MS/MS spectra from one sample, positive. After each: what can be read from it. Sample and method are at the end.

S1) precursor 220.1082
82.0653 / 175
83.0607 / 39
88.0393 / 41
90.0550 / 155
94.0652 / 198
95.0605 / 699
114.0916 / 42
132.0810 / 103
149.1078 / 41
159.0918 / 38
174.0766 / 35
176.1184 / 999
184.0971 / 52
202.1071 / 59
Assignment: Likely formula C11H13N3O2 ([M+H]+, ion C11H14N3O2+). Estimated probability 0.95. tR 0.5 min.
Peaks:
176.1184: C10H14N3+ (loss of CO2)
149.1078: C9H13N2+ (loss of C2HNO2)
132.0810: C9H10N+ (loss of C2H4N2O2)
95.0605: C5H7N2+
94.0652: C6H8N+
90.0550: C3H8NO2+
88.0393: C3H6NO2+
82.0653: C5H8N+

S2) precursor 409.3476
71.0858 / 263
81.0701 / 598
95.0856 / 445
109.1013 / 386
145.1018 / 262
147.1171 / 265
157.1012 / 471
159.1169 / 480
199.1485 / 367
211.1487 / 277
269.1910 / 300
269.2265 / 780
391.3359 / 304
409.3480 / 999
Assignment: Ion formula probably C29H45O+. This ion alone may not settle the call. Estimated probability 0.74. tR 6.3 min.
Peaks:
409.3480: C29H45O+ (precursor)
391.3359: C29H43+ (loss of H2O)
269.2265: C20H29+
269.1910: C19H25O+
211.1487: C16H19+
199.1485: C15H19+
159.1169: C12H15+
157.1012: C12H13+
147.1171: C11H15+
145.1018: C11H13+
109.1013: C8H13+
95.0856: C7H11+
81.0701: C6H9+
71.0858: C5H11+

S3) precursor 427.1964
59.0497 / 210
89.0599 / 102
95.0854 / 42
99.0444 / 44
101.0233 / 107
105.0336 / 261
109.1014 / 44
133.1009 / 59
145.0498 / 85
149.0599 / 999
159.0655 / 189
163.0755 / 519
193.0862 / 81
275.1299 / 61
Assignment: Ion formula probably C21H31O9+. This ion alone may not settle the call. Estimated probability 0.67. tR 4.1 min.
Peaks:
193.0862: C11H13O3+
163.0755: C10H11O2+
159.0655: C7H11O4+
149.0599: C9H9O2+
145.0498: C6H9O4+
133.1009: C10H13+
109.1014: C8H13+
105.0336: C7H5O+
101.0233: C4H5O3+
99.0444: C5H7O2+
95.0854: C7H11+
89.0599: C4H9O2+
59.0497: C3H7O+

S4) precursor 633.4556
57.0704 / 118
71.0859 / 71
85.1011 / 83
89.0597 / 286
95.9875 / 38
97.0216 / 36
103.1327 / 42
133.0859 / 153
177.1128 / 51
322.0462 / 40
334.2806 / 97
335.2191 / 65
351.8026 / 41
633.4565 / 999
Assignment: Likely formula C32H66O10 ([M+Na]+, ion C32H66NaO10+). Likely class: Organooxygen compounds. This ion alone may not settle the call. Estimated probability 0.91. tR 6.3 min.
Peaks:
633.4565: C32H66NaO10+ (precursor)
177.1128: C8H17O4+
133.0859: C6H13O3+
89.0597: C4H9O2+
85.1011: C6H13+
71.0859: C5H11+
57.0704: C4H9+

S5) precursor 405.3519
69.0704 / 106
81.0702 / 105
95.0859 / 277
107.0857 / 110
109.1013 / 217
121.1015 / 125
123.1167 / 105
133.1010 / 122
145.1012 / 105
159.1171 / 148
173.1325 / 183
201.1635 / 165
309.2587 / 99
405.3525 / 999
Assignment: Composition C30H45+; not identified further. Estimated probability 0.98. tR 7.3 min.
Peaks:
405.3525: C30H45+ (precursor)
309.2587: C23H33+ (loss of C7H12)
201.1635: C15H21+
173.1325: C13H17+
159.1171: C12H15+
145.1012: C11H13+
133.1010: C10H13+
123.1167: C9H15+
121.1015: C9H13+
109.1013: C8H13+
107.0857: C8H11+
95.0859: C7H11+
81.0702: C6H9+
69.0704: C5H9+

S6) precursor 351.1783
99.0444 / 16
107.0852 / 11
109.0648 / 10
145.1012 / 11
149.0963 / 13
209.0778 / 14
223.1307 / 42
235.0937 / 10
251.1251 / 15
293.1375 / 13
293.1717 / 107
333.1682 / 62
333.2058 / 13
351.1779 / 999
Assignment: Likely formula C17H28O6 ([M+Na]+, ion C17H28NaO6+). Estimated probability 0.93. tR 3.0 min.
Peaks:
351.1779: C17H28NaO6+ (precursor)
333.1682: C17H26NaO5+ (loss of H2O)
293.1717: C15H26NaO4+ (loss of C2H2O2)
251.1251: C12H20NaO4+
235.0937: C11H16NaO4+
223.1307: C11H20NaO3+
209.0778: C9H14NaO4+
149.0963: C10H13O+
145.1012: C11H13+
109.0648: C7H9O+
107.0852: C8H11+
99.0444: C5H7O2+

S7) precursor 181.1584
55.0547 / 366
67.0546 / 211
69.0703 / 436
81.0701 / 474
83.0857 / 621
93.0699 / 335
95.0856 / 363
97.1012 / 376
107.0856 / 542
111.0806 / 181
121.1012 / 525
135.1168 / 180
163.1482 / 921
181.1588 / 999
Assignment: Composition C12H21O+; not identified further. Estimated probability 1.00. tR 4.2 min.
Peaks:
181.1588: C12H21O+ (precursor)
163.1482: C12H19+ (loss of H2O)
135.1168: C10H15+ (loss of C2H6O)
121.1012: C9H13+ (loss of C3H8O)
111.0806: C7H11O+ (loss of C5H10)
107.0856: C8H11+ (loss of C4H10O)
97.1012: C7H13+ (loss of C5H8O)
95.0856: C7H11+ (loss of C5H10O)
93.0699: C7H9+ (loss of C5H12O)
83.0857: C6H11+ (loss of C6H10O)
81.0701: C6H9+
69.0703: C5H9+
67.0546: C5H7+
55.0547: C4H7+

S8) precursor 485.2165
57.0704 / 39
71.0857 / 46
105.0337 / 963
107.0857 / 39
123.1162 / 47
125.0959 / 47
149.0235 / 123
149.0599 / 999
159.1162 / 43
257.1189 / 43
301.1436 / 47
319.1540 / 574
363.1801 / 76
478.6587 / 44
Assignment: Likely formula C27H32O8 ([M+H]+, ion C27H33O8+). Estimated probability 0.90. tR 5.1 min.
Ranked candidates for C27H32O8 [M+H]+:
O=C(CCCCCCCC(=O)OCCOC(=O)c1ccccc1)OCCOC(=O)c1ccccc1 (in silico), p=0.17
bis(2-benzoyloxyethyl) 2-propylhexanedioate, CCCC(CCCC(=O)OCCOC(=O)c1ccccc1)C(=O)OCCOC(=O)c1ccccc1, p=0.06
not listed, p=0.77
Peaks:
363.1801: C20H27O6+
319.1540: C18H23O5+
301.1436: C18H21O4+
159.1162: C12H15+
149.0599: C9H9O2+
149.0235: C8H5O3+
125.0959: C8H13O+
123.1162: C9H15+
105.0337: C7H5O+
71.0857: C5H11+

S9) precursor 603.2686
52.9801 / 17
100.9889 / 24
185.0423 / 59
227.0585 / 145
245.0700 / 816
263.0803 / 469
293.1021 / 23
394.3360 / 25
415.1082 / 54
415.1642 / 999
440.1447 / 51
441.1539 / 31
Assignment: Unknown. tR 2.9 min.

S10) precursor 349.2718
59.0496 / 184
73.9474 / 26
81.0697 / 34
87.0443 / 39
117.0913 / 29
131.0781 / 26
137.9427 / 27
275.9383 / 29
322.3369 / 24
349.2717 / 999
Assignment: Composition C20H38NaO3+; not identified further. This ion alone may not settle the call. Estimated probability 0.96. tR 6.8 min.
Peaks:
349.2717: C20H38NaO3+ (precursor)
117.0913: C6H13O2+
87.0443: C4H7O2+
81.0697: C6H9+
59.0496: C3H7O+

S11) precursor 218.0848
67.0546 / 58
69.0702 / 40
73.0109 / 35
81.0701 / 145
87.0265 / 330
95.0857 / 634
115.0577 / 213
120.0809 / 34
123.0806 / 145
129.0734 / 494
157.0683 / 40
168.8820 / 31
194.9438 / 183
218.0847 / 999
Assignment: Composition C9H16NO3S+; not identified further. Estimated probability 0.99. tR 1.3 min.
Peaks:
218.0847: C9H16NO3S+ (precursor)
157.0683: C8H13OS+ (loss of CH3NO2)
129.0734: C7H13S+ (loss of C2H3NO3)
123.0806: C8H11O+ (loss of CH5NO2S)
120.0809: C8H10N+ (loss of CH6O3S)
115.0577: C6H11S+
95.0857: C7H11+
87.0265: C4H7S+
81.0701: C6H9+
73.0109: C3H5S+
69.0702: C5H9+
67.0546: C5H7+

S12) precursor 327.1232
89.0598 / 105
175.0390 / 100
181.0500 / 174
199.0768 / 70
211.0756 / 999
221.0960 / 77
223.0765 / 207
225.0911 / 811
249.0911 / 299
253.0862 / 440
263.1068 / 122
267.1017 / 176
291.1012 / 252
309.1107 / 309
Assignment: Composition C19H19O5+; not identified further. Estimated probability 0.99. tR 2.6 min.
Peaks:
291.1012: C19H15O3+ (loss of 2 H2O)
267.1017: C17H15O3+ (loss of C2H4O2)
263.1068: C18H15O2+ (loss of CH2O2 + H2O)
253.0862: C16H13O3+ (loss of C3H6O2)
249.0911: C17H13O2+ (loss of C2H6O3)
225.0911: C15H13O2+
223.0765: C15H11O2+
221.0960: C16H13O+
211.0756: C14H11O2+
181.0500: C9H9O4+
175.0390: C10H7O3+

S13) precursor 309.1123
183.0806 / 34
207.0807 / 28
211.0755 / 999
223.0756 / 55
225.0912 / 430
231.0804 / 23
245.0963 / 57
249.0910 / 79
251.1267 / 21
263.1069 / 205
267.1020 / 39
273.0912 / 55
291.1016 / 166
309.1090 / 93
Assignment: Composition C19H17O4+; not identified further. Estimated probability 1.00. Possibly an in-source product of S12. tR 2.6 min.
Peaks:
309.1090: C19H17O4+ (precursor)
291.1016: C19H15O3+ (loss of H2O)
273.0912: C19H13O2+ (loss of 2 H2O)
263.1069: C18H15O2+ (loss of CH2O2)
249.0910: C17H13O2+ (loss of C2H4O2)
245.0963: C18H13O+ (loss of CH2O2 + H2O)
225.0912: C15H13O2+ (loss of C4H4O2)
223.0756: C15H11O2+ (loss of C4H6O2)
211.0755: C14H11O2+ (loss of C5H6O2)

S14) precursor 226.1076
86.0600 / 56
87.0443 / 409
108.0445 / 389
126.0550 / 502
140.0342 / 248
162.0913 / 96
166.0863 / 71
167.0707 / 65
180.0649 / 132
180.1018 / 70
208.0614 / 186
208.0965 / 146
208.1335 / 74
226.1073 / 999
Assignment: Likely formula C11H15NO4 ([M+H]+, ion C11H16NO4+). Estimated probability 0.82. tR 0.5 min.
Peaks:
226.1073: C11H16NO4+ (precursor)
208.0965: C11H14NO3+ (loss of H2O)
180.1018: C10H14NO2+ (loss of CH2O2)
180.0649: C9H10NO3+ (loss of C2H6O)
167.0707: C9H11O3+ (loss of C2H5NO)
166.0863: C9H12NO2+ (loss of C2H4O2)
162.0913: C10H12NO+ (loss of CH2O2 + H2O)
140.0342: C6H6NO3+ (loss of C5H10O)
126.0550: C6H8NO2+
108.0445: C6H6NO+
87.0443: C4H7O2+
86.0600: C4H8NO+

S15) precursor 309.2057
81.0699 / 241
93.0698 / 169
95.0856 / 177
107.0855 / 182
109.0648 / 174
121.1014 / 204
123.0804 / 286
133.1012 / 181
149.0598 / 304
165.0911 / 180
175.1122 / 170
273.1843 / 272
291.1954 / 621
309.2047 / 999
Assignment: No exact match. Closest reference: FA 18:3;O ([M+H]+ 295.2268), shifted by +13.9793 (+O -H2). So [M+H]+ of C18H28O4. The formula is firmer than the structure. tR 3.9 min.
Peaks:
309.2047: C18H29O4+ (precursor)
291.1954: C18H27O3+ (loss of H2O)
273.1843: C18H25O2+ (loss of 2 H2O)
175.1122: C12H15O+
165.0911: C10H13O2+
149.0598: C9H9O2+
133.1012: C10H13+
123.0804: C8H11O+
121.1014: C9H13+
109.0648: C7H9O+
107.0855: C8H11+
95.0856: C7H11+
93.0698: C7H9+
81.0699: C6H9+

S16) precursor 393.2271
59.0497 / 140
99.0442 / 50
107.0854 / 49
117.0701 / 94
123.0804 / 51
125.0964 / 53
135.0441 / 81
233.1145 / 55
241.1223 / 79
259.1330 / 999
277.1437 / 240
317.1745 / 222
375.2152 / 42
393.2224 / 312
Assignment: Precursor ion composition C22H33O6+; no structure assigned. tR 4.0 min.
Peaks:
317.1745: C19H25O4+ (loss of C3H8O2)
277.1437: C16H21O4+
259.1330: C16H19O3+
135.0441: C8H7O2+
125.0964: C8H13O+
123.0804: C8H11O+
117.0701: C9H9+
107.0854: C8H11+
99.0442: C5H7O2+
59.0497: C3H7O+

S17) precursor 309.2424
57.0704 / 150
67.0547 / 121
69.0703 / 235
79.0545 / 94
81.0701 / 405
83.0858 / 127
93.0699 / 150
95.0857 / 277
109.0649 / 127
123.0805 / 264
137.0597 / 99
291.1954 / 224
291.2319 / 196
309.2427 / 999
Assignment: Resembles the [M+H]+ spectrum of FA 18:3;O (m/z 295.2268); the precursor differs by +CH2. So [M+H]+ of C19H32O3. The link is tentative. tR 4.8 min.
Peaks:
309.2427: C19H33O3+ (precursor)
291.2319: C19H31O2+ (loss of H2O)
123.0805: C8H11O+
109.0649: C7H9O+
95.0857: C7H11+
93.0699: C7H9+
83.0858: C6H11+
81.0701: C6H9+
79.0545: C6H7+
69.0703: C5H9+
67.0547: C5H7+
57.0704: C4H9+

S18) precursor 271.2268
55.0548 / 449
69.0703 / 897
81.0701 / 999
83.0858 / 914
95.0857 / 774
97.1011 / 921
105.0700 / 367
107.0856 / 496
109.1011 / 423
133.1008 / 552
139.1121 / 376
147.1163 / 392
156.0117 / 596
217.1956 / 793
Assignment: Level 3: related to FA 18:2;O, with -C2H2 (-26.0157 Da). That gives C16H30O3 ([M+H]+). Treat the relationship as a lead only. tR 4.1 min.
Peaks:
217.1956: C16H25+ (loss of 3 H2O)
147.1163: C11H15+
139.1121: C9H15O+
133.1008: C10H13+
109.1011: C8H13+
107.0856: C8H11+
105.0700: C8H9+
97.1011: C7H13+
95.0857: C7H11+
83.0858: C6H11+
81.0701: C6H9+
69.0703: C5H9+
55.0548: C4H7+

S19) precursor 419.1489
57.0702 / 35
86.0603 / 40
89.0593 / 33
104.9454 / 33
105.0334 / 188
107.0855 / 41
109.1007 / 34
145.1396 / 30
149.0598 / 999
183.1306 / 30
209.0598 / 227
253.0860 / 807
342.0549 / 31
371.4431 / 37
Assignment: Ion formula probably C25H23O6+. Likely class: Benzene and substituted derivatives. Estimated probability 0.84. tR 5.4 min.
Peaks:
253.0860: C16H13O3+
209.0598: C14H9O2+
149.0598: C9H9O2+
107.0855: C8H11+
105.0334: C7H5O+

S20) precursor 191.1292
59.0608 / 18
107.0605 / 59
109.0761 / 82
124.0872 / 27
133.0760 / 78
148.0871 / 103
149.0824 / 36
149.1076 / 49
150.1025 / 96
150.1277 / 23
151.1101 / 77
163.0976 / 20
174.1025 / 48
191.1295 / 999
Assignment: Composition C10H15N4+; not identified further. Estimated probability 0.99. tR 10.2 min.
Peaks:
191.1295: C10H15N4+ (precursor)
174.1025: C10H12N3+ (loss of NH3)
163.0976: C8H11N4+ (loss of C2H4)
151.1101: C8H13N3+•
150.1025: C8H12N3+ (loss of C2H3N)
149.1076: C9H13N2+ (loss of CH2N2)
149.0824: C7H9N4+ (loss of C3H6)
148.0871: C8H10N3+ (loss of C2H5N)
133.0760: C8H9N2+ (loss of C2H6N2)
124.0872: C6H10N3+ (loss of C4H5N)
109.0761: C6H9N2+ (loss of C4H6N2)
107.0605: C6H7N2+ (loss of C4H8N2)
59.0608: C2H7N2+

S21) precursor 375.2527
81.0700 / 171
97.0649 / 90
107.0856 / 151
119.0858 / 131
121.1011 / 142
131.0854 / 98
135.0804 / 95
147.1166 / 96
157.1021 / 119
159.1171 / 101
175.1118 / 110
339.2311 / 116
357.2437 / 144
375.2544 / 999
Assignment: Composition C23H35O4+; not identified further. Estimated probability 1.00. tR 4.2 min.
Peaks:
375.2544: C23H35O4+ (precursor)
357.2437: C23H33O3+ (loss of H2O)
339.2311: C23H31O2+ (loss of 2 H2O)
175.1118: C12H15O+
159.1171: C12H15+
157.1021: C12H13+
147.1166: C11H15+
135.0804: C9H11O+
131.0854: C10H11+
121.1011: C9H13+
119.0858: C9H11+
107.0856: C8H11+
97.0649: C6H9O+
81.0700: C6H9+

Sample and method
Sample origin: Homo sapiens
Instrument: Q Exactive
This injection: extract: ethanol-water (1:1); treatment: bacteriophage therapy with antibiotics; method: C18 reverse phase, positive ESI, Q Exactive; time: day 10; material: skin swab; clinical group: Staphylococcus aureus device infection
Data set: Bacteriophage
